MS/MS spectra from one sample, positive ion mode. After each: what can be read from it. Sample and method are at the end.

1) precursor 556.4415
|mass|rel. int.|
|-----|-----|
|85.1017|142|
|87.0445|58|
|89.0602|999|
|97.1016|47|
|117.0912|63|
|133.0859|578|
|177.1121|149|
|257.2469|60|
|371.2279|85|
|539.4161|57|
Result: Ion formula C28H62NO9+; adduct and structure open. (p = 1.00). tR 10.9 min.
Peak formulas, by exact mass: 85.1017: C6H13+; 87.0445: C4H7O2+; 89.0602: C4H9O2+; 97.1016: C7H13+; 117.0912: C6H13O2+; 133.0859: C6H13O3+; 177.1121: C8H17O4+; 371.2279: C16H35O9+; 539.4161: C28H59O9+

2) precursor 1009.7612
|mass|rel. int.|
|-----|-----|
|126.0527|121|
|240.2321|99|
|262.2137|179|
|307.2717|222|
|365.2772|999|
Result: No confident match or formula. tR 8.6 min.

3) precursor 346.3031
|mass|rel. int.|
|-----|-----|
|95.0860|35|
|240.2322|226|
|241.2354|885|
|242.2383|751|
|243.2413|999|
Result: No annotation. tR 8.5 min.

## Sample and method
Source given for the study: environmental samples
MS platform: Q Exactive
Preparation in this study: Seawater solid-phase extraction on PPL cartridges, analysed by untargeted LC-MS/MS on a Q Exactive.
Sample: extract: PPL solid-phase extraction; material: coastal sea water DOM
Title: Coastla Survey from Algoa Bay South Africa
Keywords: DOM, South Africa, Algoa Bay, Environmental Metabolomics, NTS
